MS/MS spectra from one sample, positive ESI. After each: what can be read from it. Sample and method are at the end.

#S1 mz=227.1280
[79.0544,14%] [C6H7+ loss of C6H12O4]
[81.0700,14%] [C6H9+ loss of C6H10O4]
[90.9767,14%]
[93.0700,19%] [C7H9+ loss of C5H10O4]
[95.0856,35%] [C7H11+ loss of C5H8O4]
[107.0856,25%] [C8H11+ loss of C4H8O4]
[109.1014,12%] [C8H13+ loss of C4H6O4]
[119.0858,11%] [C9H11+ loss of C3H8O4]
[121.1014,20%] [C9H13+ loss of C3H6O4]
[123.0807,8%] [C8H11O+ loss of C4H8O3]
[135.1171,67%] [C10H15+ loss of C2H4O4]
[145.1014,34%] [C11H13+ loss of CH6O4]
[149.0599,13%] [C9H9O2+ loss of C3H10O2]
[163.1118,100%] [C11H15O+ loss of CH2O2 + H2O]
[164.1152,12%]
[181.1226,20%] [C11H17O2+ loss of CH2O2]
[209.1174,12%] [C12H17O3+ loss of H2O]
[227.1279,99%] [precursor]
Assignment: C12H19O4+; most likely C12H18O4 as [M+H]+. No structure assigned. Confidence 0.91. RT 213 s.

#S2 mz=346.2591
[105.0701,27%] [C8H9+]
[107.0856,39%] [C8H11+]
[109.1013,29%] [C8H13+]
[123.0806,23%] [C8H11O+]
[125.0963,34%] [C8H13O+]
[127.1121,47%] [C8H15O+]
[133.1015,20%] [C10H13+]
[151.1119,20%] [C10H15O+ loss of C8H21NO4]
[155.1069,37%] [C9H15O2+ loss of C9H21NO3]
[169.1226,21%] [C10H17O2+ loss of C8H19NO3]
[175.1485,29%] [C13H19+ loss of C5H17NO5]
[193.1592,62%]
[211.1695,80%] [C13H23O2+ loss of C5H13NO3]
[246.1279,27%]
[275.2008,52%] [C18H27O2+ loss of H9NO3]
[293.2111,63%] [C18H29O3+ loss of 2 H2O + NH3]
[311.2217,100%] [C18H31O4+ loss of H2O + NH3]
[312.2251,26%]
Assignment: C18H36NO5+; most likely C18H32O5 as [M+NH4]+. No structure assigned. Confidence 0.91. RT 214 s.

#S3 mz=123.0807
[56.9653,23%]
[67.0546,3%]
[70.0129,31%]
[79.0180,100%] [C5H3O+ loss of C3H8]
[81.0700,5%] [C6H9+ loss of C2H2O]
[83.0604,3%]
[84.0445,3%]
[88.0232,39%]
[95.0492,3%]
[95.0855,3%]
[96.0444,3%]
[100.0244,5%]
[123.0806,55%] [precursor]
Assignment: C8H11O+; most likely C8H10O as [M+H]+. No structure assigned. Confidence 0.99. RT 216 s.

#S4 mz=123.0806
[56.9652,22%]
[61.0077,3%]
[67.0545,2%]
[70.0128,34%]
[79.0180,100%] [C5H3O+ loss of C3H8]
[79.0543,3%]
[81.0144,4%]
[81.0700,5%] [C6H9+ loss of C2H2O]
[83.0605,3%]
[84.0444,2%]
[88.0232,36%]
[95.0855,2%]
[96.0443,3%]
[100.0244,5%]
[123.0806,45%] [precursor]
Assignment: C8H11O+; most likely C8H10O as [M+H]+. No structure assigned. Confidence 0.99. RT 227 s.

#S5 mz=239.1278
[57.0340,4%] [C3H5O+ loss of C10H14O3]
[59.0496,81%] [C3H7O+ loss of C10H12O3]
[60.0529,3%]
[105.0336,100%] [C7H5O+ loss of C6H14O3]
[106.0369,9%]
[117.0911,3%]
[123.0442,2%]
[163.0754,84%] [C10H11O2+ loss of C3H8O2]
[164.0788,11%]
Assignment: C13H19O4+; most likely C13H18O4 as [M+H]+. No structure assigned. Likely class: Benzene and substituted derivatives. Confidence 0.99. RT 234 s.
Ranked candidates for C13H18O4 [M+H]+: 1-(1-hydroxypropan-2-yloxy)propan-2-yl benzoate, CC(CO)OCC(C)OC(=O)c1ccccc1 5% | 3-(3-hydroxypropoxy)propyl benzoate, O=C(OCCCOCCCO)c1ccccc1 4% | 1-(2-hydroxypropoxy)propan-2-yl benzoate, CC(O)COCC(C)OC(=O)c1ccccc1 3% | none of these 88%

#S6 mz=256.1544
[59.0496,13%] [C3H7O+ loss of C10H15NO3]
[105.0337,11%] [C7H5O+ loss of C6H17NO3]
[106.0369,3%]
[117.0912,3%]
[163.0754,29%] [C10H11O2+ loss of C3H11NO2]
[164.0790,6%]
[167.0857,100%] [C13H11+ loss of H11NO4]
[168.0890,15%]
Assignment: C13H22NO4+; most likely C13H18O4 as [M+NH4]+. No structure assigned. Likely class: Benzene and substituted derivatives. Confidence 0.97. RT 239 s.
Ranked candidates for C13H18O4 [M+NH4]+: 1-(2-hydroxypropoxy)propan-2-yl benzoate, CC(O)COCC(C)OC(=O)c1ccccc1 14% | 1-(1-hydroxypropan-2-yloxy)propan-2-yl benzoate, CC(CO)OCC(C)OC(=O)c1ccccc1 9% | 2-(2-hydroxypropoxy)propyl benzoate, CC(O)COC(C)COC(=O)c1ccccc1 5% | 2-(1-hydroxypropan-2-yloxy)propyl benzoate, CC(CO)OC(C)COC(=O)c1ccccc1 4% | 3-(3-hydroxypropoxy)propyl benzoate, O=C(OCCCOCCCO)c1ccccc1 3% | none of these 65%

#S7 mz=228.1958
[55.0547,16%] [C4H7+ loss of C9H19NO2]
[67.0546,25%] [C5H7+ loss of C8H19NO2]
[69.0702,20%] [C5H9+ loss of C8H17NO2]
[81.0700,43%] [C6H9+ loss of C7H17NO2]
[83.0493,17%] [C5H7O+ loss of C8H19NO]
[83.0857,42%] [C6H11+ loss of C7H15NO2]
[95.0856,100%] [C7H11+ loss of C6H15NO2]
[97.1013,30%] [C7H13+ loss of C6H13NO2]
[107.0858,16%] [C8H11+ loss of C5H15NO2]
[109.1014,66%] [C8H13+ loss of C5H13NO2]
[119.0858,22%] [C9H11+ loss of C4H15NO2]
[123.0808,14%] [C8H11O+ loss of C5H15NO]
[130.1230,30%] [C7H16NO+ loss of C6H10O]
[133.1014,29%] [C10H13+ loss of C3H13NO2]
[147.1171,17%] [C11H15+ loss of C2H11NO2]
[175.1484,55%] [C13H19+ loss of 2 H2O + NH3]
[176.1515,14%]
[193.1591,21%] [C13H21O+ loss of H2O + NH3]
Assignment: Composition C13H26NO2+; not identified further. Likely class: Fatty Acyls. Confidence 1.00. RT 240 s.

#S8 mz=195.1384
[67.0546,54%] [C5H7+ loss of C7H12O2]
[81.0701,100%] [C6H9+ loss of C6H10O2]
[89.0598,80%]
[93.0699,75%] [C7H9+ loss of C5H10O2]
[95.0855,66%] [C7H11+ loss of C5H8O2]
[107.0856,57%] [C8H11+ loss of C4H8O2]
[109.1014,32%] [C8H13+ loss of C4H6O2]
[113.9638,87%]
[121.1014,83%] [C9H13+ loss of C3H6O2]
[125.9644,34%]
[131.9512,56%]
[133.1016,50%] [C10H13+ loss of C2H6O2]
[135.1172,60%] [C10H15+ loss of C2H4O2]
[137.0967,50%] [C9H13O+ loss of C3H6O]
[149.9616,70%]
[172.9779,41%]
[177.1275,36%] [C12H17O+ loss of H2O]
[195.1383,55%] [precursor]
Assignment: Composition C12H19O2+; not identified further. Confidence 1.00. RT 244 s.

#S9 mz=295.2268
[67.0546,27%] [C5H7+]
[71.0858,34%] [C5H11+]
[79.0544,18%] [C6H7+]
[81.0700,35%] [C6H9+]
[90.9767,45%]
[93.0701,21%] [C7H9+]
[95.0856,27%] [C7H11+]
[99.0805,25%] [C6H11O+ loss of C12H20O2]
[107.0857,23%] [C8H11+ loss of C10H20O3]
[109.1014,24%] [C8H13+ loss of C10H18O3]
[111.0805,21%] [C7H11O+ loss of C11H20O2]
[121.1013,20%] [C9H13+ loss of C9H18O3]
[133.1013,21%] [C10H13+ loss of C8H18O3]
[151.1118,30%] [C10H15O+ loss of C8H16O2]
[171.1379,44%] [C10H19O2+ loss of C8H12O]
[277.2164,82%] [C18H29O2+ loss of H2O]
[278.2204,23%]
[295.2269,100%] [precursor]
Assignment: Composition C18H31O3+; not identified further. Confidence 1.00. RT 245 s.

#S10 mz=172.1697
[57.0703,31%] [C4H9+ loss of C6H13NO]
[59.0496,10%] [C3H7O+ loss of C7H15N]
[60.0448,100%] [C2H6NO+ loss of C8H16]
[67.0545,12%] [C5H7+ loss of C5H15NO]
[71.0858,26%] [C5H11+ loss of C5H11NO]
[72.0446,4%]
[83.0857,4%]
[95.0855,4%]
[100.1121,27%] [C6H14N+ loss of C4H8O]
[109.1013,18%] [C8H13+ loss of C2H9NO]
[111.0805,3%]
[122.0193,8%]
[128.1436,4%] [C8H18N+ loss of C2H4O]
[130.9666,3%]
[132.0038,6%]
[148.9771,8%]
[150.0143,17%]
[172.1696,88%] [precursor]
Assignment: C10H22NO+; most likely C10H21NO as [M+H]+. No structure assigned. Confidence 0.98. RT 248 s.

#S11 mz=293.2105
[57.0704,7%] [C4H9+]
[79.0544,4%] [C6H7+]
[80.9482,6%]
[81.0702,9%] [C6H9+]
[90.9766,31%]
[93.0700,6%] [C7H9+]
[95.0856,8%] [C7H11+ loss of C11H18O3]
[107.0858,4%] [C8H11+ loss of C10H18O3]
[109.1015,7%] [C8H13+ loss of C10H16O3]
[121.1015,7%] [C9H13+ loss of C9H16O3]
[151.1121,5%] [C10H15O+ loss of C8H14O2]
[158.9639,13%]
[168.1024,5%]
[171.1381,100%] [C10H19O2+ loss of C8H10O]
[172.1415,7%]
[275.2014,7%] [C18H27O2+ loss of H2O]
[277.2169,8%]
[293.2107,7%] [precursor]
Assignment: Composition C18H29O3+; not identified further. Confidence 0.99. RT 260 s.

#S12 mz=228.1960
[55.0548,31%] [C4H7+ loss of C9H19NO2]
[67.0546,32%] [C5H7+ loss of C8H19NO2]
[69.0702,22%] [C5H9+ loss of C8H17NO2]
[81.0700,53%] [C6H9+ loss of C7H17NO2]
[83.0857,41%] [C6H11+ loss of C7H15NO2]
[95.0856,100%] [C7H11+ loss of C6H15NO2]
[97.1013,28%] [C7H13+ loss of C6H13NO2]
[109.0650,20%] [C7H9O+ loss of C6H17NO]
[109.1013,67%] [C8H13+ loss of C5H13NO2]
[119.0857,25%] [C9H11+ loss of C4H15NO2]
[123.0806,22%] [C8H11O+ loss of C5H15NO]
[123.1171,19%] [C9H15+ loss of C4H11NO2]
[130.1230,21%] [C7H16NO+ loss of C6H10O]
[133.1013,23%] [C10H13+ loss of C3H13NO2]
[155.0705,22%]
[175.1483,70%] [C13H19+ loss of 2 H2O + NH3]
[193.1591,33%] [C13H21O+ loss of H2O + NH3]
[228.1960,19%] [precursor]
Assignment: Composition C13H26NO2+; not identified further. Likely class: Fatty Acyls. Confidence 1.00. RT 272 s.

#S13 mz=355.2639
[67.0545,19%] [C5H7+]
[81.0700,33%] [C6H9+]
[90.9767,30%]
[95.0855,34%] [C7H11+]
[107.0856,35%] [C8H11+]
[109.1013,24%] [C8H13+]
[121.1015,22%] [C9H13+]
[135.1172,26%] [C10H15+]
[145.1016,23%] [C11H13+]
[147.1170,34%] [C11H15+]
[149.1326,23%] [C11H17+]
[159.1168,21%] [C12H15+ loss of C12H20O2]
[161.1326,29%] [C12H17+ loss of C12H18O2]
[215.1800,28%] [C16H23+ loss of C8H12O2]
[220.9348,19%]
[309.2578,43%] [C23H33+ loss of CH2O2]
[337.2534,31%] [C24H33O+ loss of H2O]
[355.2635,100%] [precursor]
Assignment: Composition C24H35O2+; not identified further. May be an in-source fragment. Confidence 1.00. RT 273 s.

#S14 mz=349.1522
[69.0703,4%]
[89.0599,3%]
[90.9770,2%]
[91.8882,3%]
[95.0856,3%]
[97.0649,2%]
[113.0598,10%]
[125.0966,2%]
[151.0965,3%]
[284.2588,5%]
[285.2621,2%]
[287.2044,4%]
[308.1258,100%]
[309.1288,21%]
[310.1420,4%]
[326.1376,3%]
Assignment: Unknown. RT 278 s.

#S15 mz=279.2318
[57.0704,24%] [C4H9+]
[67.0546,70%] [C5H7+]
[69.0703,18%] [C5H9+]
[71.0859,24%] [C5H11+]
[81.0700,100%] [C6H9+ loss of C12H22O2]
[89.0597,37%]
[95.0855,59%] [C7H11+ loss of C11H20O2]
[101.0599,16%] [C5H9O2+ loss of C13H22]
[105.0336,19%] [C7H5O+ loss of C11H26O]
[107.0856,21%] [C8H11+ loss of C10H20O2]
[109.1013,44%] [C8H13+ loss of C10H18O2]
[121.1015,25%] [C9H13+ loss of C9H18O2]
[123.1169,28%] [C9H15+ loss of C9H16O2]
[135.1171,18%] [C10H15+ loss of C8H16O2]
[149.0235,16%]
[151.0966,30%]
[163.0753,18%]
[279.2322,49%] [precursor]
Assignment: Composition C18H31O2+; not identified further. Likely class: Fatty Acyls. Confidence 1.00. RT 283 s.

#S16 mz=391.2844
[81.0700,10%] [C6H9+]
[95.0855,11%] [C7H11+]
[107.0856,14%] [C8H11+]
[109.1013,12%] [C8H13+]
[145.1014,75%] [C11H13+]
[147.1170,17%] [C11H15+]
[149.1326,27%] [C11H17+]
[159.1169,11%] [C12H15+]
[199.1485,15%] [C15H19+ loss of C9H20O4]
[201.1642,15%] [C15H21+ loss of C9H18O4]
[213.1640,14%] [C16H21+ loss of C8H18O4]
[215.1795,18%] [C16H23+ loss of C8H16O4]
[309.2576,100%] [C23H33+ loss of CH6O4]
[310.2610,30%]
[337.2525,21%] [C24H33O+ loss of 3 H2O]
[355.2632,47%] [C24H35O2+ loss of 2 H2O]
[356.2664,14%]
[373.2737,16%] [C24H37O3+ loss of H2O]
Assignment: Putatively 12-Ketolithocholic acid (C24H38O4, [M+H]+): C1(O)CCC2(C)C(CCC3C2CC(=O)C2(C)C(C(C)CCC(=O)O)CCC32)C1. Class: Lipids and lipid-like molecules / Steroids and steroid derivatives. RT 284 s.

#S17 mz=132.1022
[69.0702,5%] [C5H9+ loss of CH5NO2]
[72.0811,4%] [C4H10N+ loss of C2H4O2]
[86.0601,2%]
[86.0965,100%] [C5H12N+ loss of CH2O2]
[87.0998,7%]
[88.0043,17%]
[88.0233,3%]
[89.0020,10%]
[97.0097,7%]
[98.0073,3%]
[115.9643,5%]
[122.0194,4%]
[132.1025,3%] [precursor]
Assignment: C6H14NO2+; most likely C6H13NO2 as [M+H]+. No structure assigned. Likely class: Carboxylic acids and derivatives. Confidence 0.98. RT 294 s.
Ranked candidates for C6H13NO2 [M+H]+: Leucine, CC(C)CC(N)C(=O)O 13% | Isoleucine, CCC(C)C(N)C(=O)O 6% | Norleucine, CCCCC(N)C(=O)O 4% | none of these 77%

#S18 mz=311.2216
[57.0703,33%] [C4H9+]
[67.0546,23%] [C5H7+]
[69.0702,18%] [C5H9+]
[81.0700,34%] [C6H9+]
[83.0856,20%] [C6H11+]
[85.0650,22%] [C5H9O+]
[95.0856,40%] [C7H11+]
[109.1013,33%] [C8H13+]
[121.1014,17%] [C9H13+ loss of C9H18O4]
[123.0806,23%] [C8H11O+ loss of C10H20O3]
[125.0962,18%] [C8H13O+ loss of C10H18O3]
[133.1014,19%] [C10H13+ loss of C8H18O4]
[137.0964,100%] [C9H13O+ loss of C9H18O3]
[141.0915,32%] [C8H13O2+ loss of C10H18O2]
[151.1119,18%] [C10H15O+ loss of C8H16O3]
[277.2162,26%]
[293.2113,69%] [C18H29O3+ loss of H2O]
[295.2270,28%]
Assignment: Composition C18H31O4+; not identified further. Confidence 1.00. RT 295 s.

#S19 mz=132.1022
[69.0702,4%]
[72.0811,6%] [C4H10N+ loss of C2H4O2]
[79.0181,3%]
[86.0601,3%]
[86.0965,100%] [C5H12N+ loss of CH2O2]
[87.0998,7%]
[88.0043,21%]
[88.0235,5%]
[89.0020,14%]
[97.0097,10%]
[98.0073,8%]
[99.0032,2%]
[115.1232,2%]
[115.9644,7%]
[122.0195,3%]
[132.1022,4%] [precursor]
Assignment: C6H14NO2+; most likely C6H13NO2 as [M+H]+. No structure assigned. Likely class: Carboxylic acids and derivatives. Confidence 0.98. RT 307 s.
Ranked candidates for C6H13NO2 [M+H]+: Leucine, CC(C)CC(N)C(=O)O 13% | Isoleucine, CCC(C)C(N)C(=O)O 6% | Norleucine, CCCCC(N)C(=O)O 4% | none of these 77%

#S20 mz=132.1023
[69.0702,4%]
[72.0810,6%] [C4H10N+ loss of C2H4O2]
[79.0180,3%]
[86.0965,100%] [C5H12N+ loss of CH2O2]
[87.0998,7%]
[88.0043,35%]
[89.0020,18%]
[90.0007,3%]
[97.0096,14%]
[98.0072,7%]
[99.0032,2%]
[115.9642,10%]
[117.9597,7%]
[122.0195,5%]
[132.1022,4%] [precursor]
Assignment: C6H14NO2+; most likely C6H13NO2 as [M+H]+. No structure assigned. Likely class: Carboxylic acids and derivatives. Confidence 0.98. RT 318 s.
Ranked candidates for C6H13NO2 [M+H]+: Leucine, CC(C)CC(N)C(=O)O 13% | Isoleucine, CCC(C)C(N)C(=O)O 6% | Norleucine, CCCCC(N)C(=O)O 4% | none of these 77%

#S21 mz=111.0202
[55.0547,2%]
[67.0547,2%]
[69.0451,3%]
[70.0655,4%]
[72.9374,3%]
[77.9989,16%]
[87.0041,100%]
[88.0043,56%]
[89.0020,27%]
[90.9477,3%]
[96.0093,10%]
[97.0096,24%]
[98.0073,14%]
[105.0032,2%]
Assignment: Unknown. RT 336 s.

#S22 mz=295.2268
[57.0703,27%] [C4H9+]
[67.0546,39%] [C5H7+]
[69.0702,47%] [C5H9+]
[81.0701,67%] [C6H9+]
[83.0857,36%] [C6H11+]
[90.9767,27%]
[93.0700,44%] [C7H9+]
[95.0491,31%] [C6H7O+]
[95.0856,53%] [C7H11+]
[107.0856,43%] [C8H11+ loss of C10H20O3]
[109.1014,38%] [C8H13+ loss of C10H18O3]
[121.1012,33%] [C9H13+ loss of C9H18O3]
[133.1015,25%] [C10H13+ loss of C8H18O3]
[151.1119,38%] [C10H15O+ loss of C8H16O2]
[161.1325,34%] [C12H17+ loss of C6H14O3]
[277.2161,100%] [C18H29O2+ loss of H2O]
[278.2195,25%]
[279.2320,29%]
Assignment: Composition C18H31O3+; not identified further. Confidence 1.00. RT 345 s.

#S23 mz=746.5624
[57.0704,40%] [C4H9+]
[58.0737,2%]
[69.0702,5%] [C5H9+]
[71.0858,38%] [C5H11+]
[73.0651,7%] [C4H9O+]
[85.1013,26%] [C6H13+]
[87.0441,13%] [C4H7O2+]
[89.0597,100%] [C4H9O2+]
[90.0631,3%]
[91.8899,2%]
[97.1012,3%]
[99.1169,3%]
[111.1170,5%] [C8H15+]
[117.0912,5%] [C6H13O2+]
[131.0706,3%]
[133.0862,46%] [C6H13O3+]
[134.0897,3%]
[177.1123,10%] [C8H17O4+]
Assignment: C37H80NO13+; most likely C37H76O13 as [M+NH4]+. No structure assigned. Likely class: Organooxygen compounds. Confidence 0.98. RT 349 s.
Ranked candidates for C37H76O13 [M+NH4]+: CCCCCCCCCCCCCOCCOCCOCCOCCOCCOCCOCCOCCOCCOCCOCCOCCO 30% | CC(C)CCCCCCCCCCOCCOCCOCCOCCOCCOCCOCCOCCOCCOCCOCCOCCO 6% | none of these 64%

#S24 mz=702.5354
[57.0704,51%] [C4H9+]
[69.0702,7%] [C5H9+]
[71.0858,38%] [C5H11+]
[72.0892,2%]
[73.0651,6%] [C4H9O+]
[83.0856,3%]
[85.1013,26%] [C6H13+]
[86.1046,2%]
[87.0441,11%] [C4H7O2+]
[89.0598,100%] [C4H9O2+]
[90.0630,4%]
[97.1012,3%]
[99.1170,2%]
[111.1169,3%]
[117.0911,7%] [C6H13O2+]
[133.0862,44%] [C6H13O3+]
[134.0896,2%]
[177.1124,7%] [C8H17O4+]
Assignment: C35H76NO12+; most likely C35H72O12 as [M+NH4]+. No structure assigned. Likely class: Organooxygen compounds. Confidence 0.96. RT 350 s.
Ranked candidates for C35H72O12 [M+NH4]+: CCCCCCCCCCCCCOCCOCCOCCOCCOCCOCCOCCOCCOCCOCCOCCO 30% | CC(C)CCCCCCCCCCOCCOCCOCCOCCOCCOCCOCCOCCOCCOCCOCCO 8% | none of these 62%

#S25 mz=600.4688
[57.0704,13%] [C4H9+]
[71.0858,8%] [C5H11+]
[73.0286,3%]
[73.0651,3%] [C4H9O+]
[85.1013,6%] [C6H13+]
[87.0441,11%]
[89.0597,100%] [C4H9O2+]
[90.0630,4%]
[91.8885,3%]
[117.0912,2%] [C6H13O2+]
[133.0862,59%] [C6H13O3+]
[134.0899,3%]
[145.0061,2%]
[177.1123,16%] [C8H17O4+]
[193.8846,2%]
[318.1786,2%]
[371.2235,2%]
[415.2546,4%]
Assignment: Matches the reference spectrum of Polidocanol. Formula C30H62O10, ion [M+NH4]+, structure CCCCCCCCCCCCOCCOCCOCCOCCOCCOCCOCCOCCOCCO. Chain isomers are possible. Belongs to Organic oxygen compounds / Organooxygen compounds. RT 352 s.

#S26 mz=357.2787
[81.0701,32%] [C6H9+]
[90.9766,20%]
[95.0855,26%] [C7H11+]
[107.0856,28%] [C8H11+]
[109.1014,30%] [C8H13+]
[119.0494,18%] [C8H7O+]
[119.0859,19%] [C9H11+]
[121.1013,27%] [C9H13+]
[133.1013,16%] [C10H13+]
[135.1170,39%] [C10H15+]
[147.1171,59%] [C11H15+]
[149.1326,38%] [C11H17+]
[161.1324,41%] [C12H17+ loss of C12H20O2]
[163.0755,24%] [C10H11O2+ loss of C14H26]
[175.1482,17%] [C13H19+ loss of C11H18O2]
[177.0912,19%] [C11H13O2+ loss of C13H24]
[339.2681,17%] [C24H35O+ loss of H2O]
[357.2787,100%] [precursor]
Assignment: Composition C24H37O2+; not identified further. Likely class: Steroids and steroid derivatives. Confidence 1.00. RT 354 s.

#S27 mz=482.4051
[57.0704,55%] [C4H9+]
[69.0702,4%] [C5H9+]
[71.0858,48%] [C5H11+]
[73.0650,3%]
[83.0856,3%]
[85.1013,32%] [C6H13+]
[87.0441,3%]
[89.0597,100%]
[90.0631,4%]
[99.1170,3%]
[111.1169,3%]
[133.0862,55%]
[134.0896,3%]
[177.1124,12%]
[239.1490,3%]
[283.1751,16%] [C12H27O7+ loss of C13H29N]
[346.2412,3%]
[465.3791,9%] [C25H53O7+ loss of NH3]
Assignment: C25H56NO7+; most likely C25H52O7 as [M+NH4]+. No structure assigned. Likely class: Organooxygen compounds. Confidence 1.00. RT 357 s.
Ranked candidates for C25H52O7 [M+NH4]+: CCCCCCCCCCCCCOCCOCCOCCOCCOCCOCCO 30% | CC(C)CCCCCCCCCCOCCOCCOCCOCCOCCOCCO 11% | none of these 59%

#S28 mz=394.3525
[57.0703,84%] [C4H9+]
[58.0737,3%]
[71.0858,84%] [C5H11+]
[72.0892,4%]
[85.1012,52%] [C6H13+]
[89.0597,100%]
[90.0632,5%]
[99.1169,4%] [C7H15+]
[107.0703,3%]
[133.0862,52%]
[151.0966,6%] [C6H15O4+]
[177.1123,14%]
[195.1231,67%] [C8H19O5+ loss of C13H29N]
[196.1263,5%]
[337.1823,13%]
[355.1931,4%]
[377.3261,50%] [C21H45O5+ loss of NH3]
[378.3297,13%]
Assignment: C21H48NO5+; most likely C21H44O5 as [M+NH4]+. No structure assigned. Likely class: Organooxygen compounds. Confidence 0.99. RT 360 s.
Ranked candidates for C21H44O5 [M+NH4]+: 2-[2-[2-(2-tridecoxyethoxy)ethoxy]ethoxy]ethanol, CCCCCCCCCCCCCOCCOCCOCCOCCO 30% | 2-[2-[2-[2-(11-methyldodecoxy)ethoxy]ethoxy]ethoxy]ethanol, CC(C)CCCCCCCCCCOCCOCCOCCOCCO 5% | none of these 65%

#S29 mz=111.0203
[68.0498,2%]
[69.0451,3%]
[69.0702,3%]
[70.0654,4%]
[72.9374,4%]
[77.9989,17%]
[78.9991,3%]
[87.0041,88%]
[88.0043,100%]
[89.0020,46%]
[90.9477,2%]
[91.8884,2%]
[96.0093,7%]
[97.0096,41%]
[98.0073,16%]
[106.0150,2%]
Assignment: Unknown. RT 366 s.

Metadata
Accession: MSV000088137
